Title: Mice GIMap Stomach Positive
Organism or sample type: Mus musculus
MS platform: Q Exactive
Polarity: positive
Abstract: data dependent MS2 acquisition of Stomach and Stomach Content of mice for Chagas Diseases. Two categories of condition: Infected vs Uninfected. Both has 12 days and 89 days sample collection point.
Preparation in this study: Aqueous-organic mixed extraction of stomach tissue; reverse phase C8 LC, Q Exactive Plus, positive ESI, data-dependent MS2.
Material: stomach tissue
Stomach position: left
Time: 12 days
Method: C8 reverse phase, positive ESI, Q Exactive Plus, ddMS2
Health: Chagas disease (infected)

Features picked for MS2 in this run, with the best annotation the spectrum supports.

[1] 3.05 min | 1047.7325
low [<5%]:
506.357,1047.729 [C52H109N2O14P2+ (precursor)]
mid [5-20%]:
98.983 [H4O4P+]
high [20-50%]:
124.999,524.367
top [>50%]:
86.096 [C5H12N+],104.106 [C5H14NO+],184.072 [C9H12O4+•]
Composition C52H109N2O14P2+; not identified further. Class: Glycerophospholipids.

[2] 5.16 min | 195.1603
high [20-50%]:
56.050 [C3H6N+ loss of C7H13N3],59.060 [C2H7N2+ loss of C8H12N2],67.054 [C5H7+ loss of C5H12N4],68.049 [C4H6N+ loss of C6H13N3],79.054 [C6H7+ loss of C4H12N4],89.059,93.070 [C7H9+ loss of C3H10N4],97.076 [C5H9N2+ loss of C5H10N2],109.076 [C6H9N2+ loss of C4H10N2],110.071 [C5H8N3+ loss of C5H11N],111.091 [C6H11N2+ loss of C4H8N2],136.087 [C7H10N3+ loss of C3H9N],137.107 [C8H13N2+ loss of C2H6N2],146.096,149.082,178.134 [C10H16N3+ loss of NH3],195.163
top [>50%]:
70.065 [C4H8N+ loss of C6H11N3]
Ion formula probably C10H19N4+.

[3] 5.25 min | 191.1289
mid [5-20%]:
56.050 [C3H6N+ loss of C7H9N3],74.060,81.045 [C4H5N2+ loss of C6H10N2],95.060 [C5H7N2+ loss of C5H8N2],107.060 [C6H7N2+ loss of C4H8N2],108.055 [C5H6N3+ loss of C5H9N],108.904,121.966,122.071 [C6H8N3+ loss of C4H7N],150.086,151.110 [C8H13N3+•],164.016,174.102 [C10H12N3+ loss of NH3]
high [20-50%]:
109.076 [C6H9N2+ loss of C4H6N2],148.086 [C8H10N3+ loss of C2H5N],150.102 [C8H12N3+ loss of C2H3N]
top [>50%]:
149.082 [C7H9N4+ loss of C3H6],191.129 [C10H15N4+ (precursor)]
Composition C10H15N4+; not identified further.

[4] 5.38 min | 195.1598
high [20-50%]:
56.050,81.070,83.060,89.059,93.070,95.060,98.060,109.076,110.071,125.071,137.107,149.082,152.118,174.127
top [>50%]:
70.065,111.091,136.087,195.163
No confident match or formula.

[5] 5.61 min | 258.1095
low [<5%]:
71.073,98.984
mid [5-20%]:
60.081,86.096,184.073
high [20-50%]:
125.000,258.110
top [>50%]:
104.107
No confident match or formula.

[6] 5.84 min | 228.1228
mid [5-20%]:
55.935,72.081 [C4H10N+ loss of C7H8O4],95.086 [C7H11+ loss of C4H7NO4],96.081 [C6H10N+ loss of C5H8O4],116.952,118.967,145.917,145.954,163.940,163.965,168.102 [C9H14NO2+ loss of C2H4O2],182.096,183.113,186.956,210.112 [C11H16NO3+ loss of H2O],211.107
high [20-50%]:
84.081 [C5H10N+ loss of C6H8O4]
top [>50%]:
228.123 [C11H18NO4+ (precursor)]
Composition C11H18NO4+; not identified further. This ion alone may not settle the call.

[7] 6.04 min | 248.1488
low [<5%]:
91.054 [C7H7+ loss of C4H15NO5],105.070,156.081,170.118 [C9H16NO2+ loss of C2H6O3],206.978
mid [5-20%]:
84.081 [C5H10N+ loss of C6H12O5],86.096 [C5H12N+ loss of C6H10O5],120.081 [C8H10N+ loss of C3H12O5],124.087,125.091,128.107 [C7H14NO+ loss of C4H8O4],212.128 [C11H18NO3+ loss of 2 H2O],224.928
top [>50%]:
98.096 [C6H12N+ loss of C5H10O5],230.139 [C11H20NO4+ loss of H2O],248.149 [C11H22NO5+ (precursor)]
Ion C11H22NO5+, likely [M+H]+ of C11H21NO5; structure open.
Possible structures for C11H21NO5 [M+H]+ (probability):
- OCC1OC(O)(CN2CCCCC2)C(O)C1O: 0.28
- 2-(piperidin-1-ylmethyl)oxane-2,3,4,5-tetrol, OC1COC(O)(CN2CCCCC2)C(O)C1O: 0.12
- OCC1(O)OC(CN2CCCCC2)C(O)C1O: 0.06
- OC1OC(CN2CCCCC2)C(O)C(O)C1O (in silico): 0.04
- other: 0.50

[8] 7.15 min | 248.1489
low [<5%]:
150.135
mid [5-20%]:
67.054 [C5H7+ loss of C6H15NO5],79.054 [C6H7+ loss of C5H15NO5],81.070 [C6H9+ loss of C5H13NO5],86.096 [C5H12N+ loss of C6H10O5],93.070 [C7H9+ loss of C4H13NO5],94.073,95.085 [C7H11+ loss of C4H11NO5],121.101 [C9H13+ loss of C2H9NO5],136.062,196.932,206.977,212.128 [C11H18NO3+ loss of 2 H2O],224.973
high [20-50%]:
224.927
top [>50%]:
98.096 [C6H12N+ loss of C5H10O5],230.139 [C11H20NO4+ loss of H2O],248.149 [C11H22NO5+ (precursor)]
Ion C11H22NO5+, likely [M+H]+ of C11H21NO5; structure open.
Possible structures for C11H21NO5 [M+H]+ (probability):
- OCC1OC(O)(CN2CCCCC2)C(O)C1O: 0.28
- 2-(piperidin-1-ylmethyl)oxane-2,3,4,5-tetrol, OC1COC(O)(CN2CCCCC2)C(O)C1O: 0.12
- OCC1(O)OC(CN2CCCCC2)C(O)C1O: 0.06
- OC1OC(CN2CCCCC2)C(O)C(O)C1O (in silico): 0.04
- other: 0.50
